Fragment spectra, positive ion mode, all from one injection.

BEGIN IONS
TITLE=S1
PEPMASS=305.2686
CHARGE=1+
89.0598 100
85.1013 77 C6H13+
189.0732 31
175.0577 28
217.1048 26
231.1203 25
203.0889 24
151.0964 14 C6H15O4+
245.1356 14
161.0422 12
83.0857 10 C6H11+
133.0860 10
95.0855 7 C7H11+
287.2350 7
107.0703 7 C4H11O3+
103.0754 7 C5H11O2+
163.0578 6
177.0732 6
END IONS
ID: C17H37O4+; most likely C17H36O4 as [M+H]+. No structure assigned. (p = 0.97). It comes off at 10.8 min.

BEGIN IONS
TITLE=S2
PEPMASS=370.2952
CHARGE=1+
227.1279 100 C12H19O4+
121.0648 95 C8H9O+
165.0911 65 C10H13O2+
89.0598 35
85.1013 25 C6H13+
133.0860 22
93.0699 13 C7H9+
139.0753 9 C8H11O2+
147.0805 6 C10H11O+
95.0492 5 C6H7O+
353.3053 4
209.1173 4
325.3297 4
183.1015 3
END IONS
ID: C21H40NO4+; most likely C21H36O4 as [M+NH4]+. No structure assigned. Class: Phenol ethers. (p = 0.99). It comes off at 10.8 min.
Candidates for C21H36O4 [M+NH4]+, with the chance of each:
- CCCCCCC(C)(C)c1ccc(OCCOCCOCCO)cc1, p=29%
- not listed, p=71%

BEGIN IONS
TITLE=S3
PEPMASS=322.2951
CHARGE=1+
89.0598 100
85.1013 73 C6H13+
151.0966 23 C6H15O4+
305.2704 17
103.0754 11 C5H11O2+
243.2321 9 C15H31O2+ (loss of C2H9NO2)
131.1067 8 C7H15O2+
83.0857 8 C6H11+
107.0704 7 C4H11O3+
87.0806 7 C5H11O+
229.2166 7 C14H29O2+ (loss of C3H11NO2)
87.0442 6 C4H7O2+
133.0861 6
147.1017 5 C7H15O3+
299.0623 5
99.1168 5 C7H15+
97.1012 4 C7H13+
141.1639 4 C10H21+
END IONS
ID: C17H40NO4+; most likely C17H36O4 as [M+NH4]+. No structure assigned. (p = 0.95). It comes off at 10.8 min.
Candidates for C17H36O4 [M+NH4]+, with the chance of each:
- 2-[2-(2-undecoxyethoxy)ethoxy]ethanol, CCCCCCCCCCCOCCOCCOCCO, p=21%
- not listed, p=79%

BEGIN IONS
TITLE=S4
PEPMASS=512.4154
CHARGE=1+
89.0598 100 C4H9O2+
85.1013 34 C6H13+
133.0860 30 C6H13O3+
229.2161 18 C14H29O2+
107.0855 16 C8H11+
131.1067 16 C7H15O2+
149.0961 14 C10H13O+
131.0858 11 C10H11+
167.1068 11 C10H15O2+
121.1012 10 C9H13+
85.0650 10 C5H9O+
93.0701 8 C7H9+
105.0699 8 C8H9+
87.0443 8 C4H7O2+
177.1123 8 C8H17O4+
109.1012 7 C8H13+
81.0701 7 C6H9+
327.2028 7
END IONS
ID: C26H58NO8+; most likely C26H54O8 as [M+NH4]+. No structure assigned. (p = 0.91). It comes off at 10.8 min.

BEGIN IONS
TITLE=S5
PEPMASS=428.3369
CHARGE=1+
229.1800 100 C13H25O3+
85.1013 11 C6H13+
95.0856 4
117.0546 4
81.0700 3
137.1328 3
END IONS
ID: Tentative composition C24H46NO5+. (p = 0.88). It comes off at 10.8 min.

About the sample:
Source given for the study: environmental samples
Instrument: Q Exactive
Study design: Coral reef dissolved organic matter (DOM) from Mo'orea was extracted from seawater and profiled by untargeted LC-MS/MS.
Setting: coral reef, Mo'orea
Method: Q Exactive LC-MS/MS, PPL extract
Material: seawater DOM (PPL extract)
Study: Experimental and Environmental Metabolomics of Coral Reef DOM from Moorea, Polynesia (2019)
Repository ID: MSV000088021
